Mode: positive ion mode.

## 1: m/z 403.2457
- s [above 30% of base peak]: 403.2458 [C22H36NaO5+ (precursor)]
- m [10-30%]: 343.2245 [C22H31O3+ (loss of H5NaO2)]
- w [below 10%]: 81.0301 [C3H6NaO+]; 81.0700 [C6H9+]; 105.0684; 119.0858 [C9H11+]; 125.0571 [C5H10NaO2+]; 131.0841 [C10H11+]; 133.1017; 145.1002 [C11H13+]; 159.1185; 161.1317 [C12H17+]; 201.1633 [C15H21+]; 241.1582; 301.1798 [C19H25O3+ (loss of C3H11NaO2)]; 344.2282
Result: Ion C22H36NaO5+, likely [M+Na]+ of C22H36O5; structure open. Class: Prenol lipids. Confidence 0.99. tR 7.5 min.

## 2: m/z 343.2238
- s [above 30% of base peak]: 123.0409 [C5H8NaO2+]; 243.1717 [C15H24NaO+ (loss of C5H8O2)]; 343.2247 [C20H32NaO3+ (precursor)]
- m [10-30%]: 81.0305 [C3H6NaO+]; 244.1751
- w [below 10%]: 107.0844 [C8H11+]; 124.0446; 141.0522 [C5H10NaO3+]; 163.1472 [C12H19+ (loss of C8H13NaO3)]; 181.0837 [C8H14NaO3+ (loss of C12H18)]
Result: Ion C20H32NaO3+, likely [M+Na]+ of C20H32O3; structure open. Class: Prenol lipids. Confidence 0.97. tR 7.7 min.

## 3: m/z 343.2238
- s [above 30% of base peak]: 123.0406 [C5H8NaO2+]; 243.1724 [C17H23O+ (loss of C3H9NaO2)]
- m [10-30%]: 81.0306 [C3H6NaO+]; 244.1744; 343.2228 [C20H32NaO3+ (precursor)]
- w [below 10%]: 81.0684; 134.0585; 135.0628; 141.0511 [C5H10NaO3+]; 147.1150; 163.1459; 181.0820 [C8H14NaO3+ (loss of C12H18)]; 203.1793 [C15H23+ (loss of C5H9NaO3)]; 218.1186; 261.1788
Result: Ion C20H32NaO3+, likely [M+Na]+ of C20H32O3; structure open. Class: Prenol lipids. Confidence 0.97. tR 7.7 min.

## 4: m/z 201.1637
- s [above 30% of base peak]: 147.1162 [C11H15+ (loss of C4H6)]; 201.1643 [C15H21+ (precursor)]
- m [10-30%]: 95.0833; 105.0700 [C8H9+ (loss of C7H12)]; 107.0844 [C8H11+ (loss of C7H10)]; 109.1006 [C8H13+ (loss of C7H8)]; 131.0843 [C10H11+ (loss of C5H10)]; 133.1013 [C10H13+ (loss of C5H8)]; 145.1008 [C11H13+ (loss of C4H8)]; 159.1151 [C12H15+ (loss of C3H6)]
- w [below 10%]: 93.0682; 119.0851 [C9H11+ (loss of C6H10)]; 121.1015 [C9H13+ (loss of C6H8)]; 141.0205; 143.0862; 147.0431; 159.0345; 160.1232 [C12H16+•]; 161.1325 [C12H17+ (loss of C3H4)]; 176.9854; 177.0420; 178.0511
Result: The ion is C15H21+. Confidence 0.99. tR 7.8 min.
Ranked candidates for C15H22O [M+H-H2O]+: Nootkatone, C=C(C)C1CCC2=CC(=O)CC(C)C2(C)C1 (0.24); not listed (0.76)

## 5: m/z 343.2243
- s [above 30% of base peak]: 81.0302 [C3H6NaO+]; 125.0568 [C5H10NaO2+]; 243.1727 [C17H23O+ (loss of C3H9NaO2)]; 343.2248 [C20H32NaO3+ (precursor)]
- m [10-30%]: 95.0846 [C7H11+]; 244.1746
- w [below 10%]: 81.0697 [C6H9+]; 91.0541 [C7H7+]; 107.0862; 121.1007 [C9H13+]; 123.1122; 133.1011 [C10H13+]; 147.1165 [C11H15+ (loss of C9H17NaO3)]; 162.1375; 163.1491; 183.1003 [C10H15O3+ (loss of C10H17Na)]; 203.1798; 241.1572 [C17H21O+ (loss of C3H11NaO2)]; 242.0821; 262.1838; 341.2353; 341.2619
Result: Ion C20H32NaO3+, likely [M+Na]+ of C20H32O3; structure open. Confidence 0.91. tR 7.8 min.

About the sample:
Organism: Citrus sinensis
Acquired on: maXis 4G
Preparation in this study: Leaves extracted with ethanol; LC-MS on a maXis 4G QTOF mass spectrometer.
Sample metadata: method: maXis 4G LC-MS; extract: ethanol; material: leaf
Data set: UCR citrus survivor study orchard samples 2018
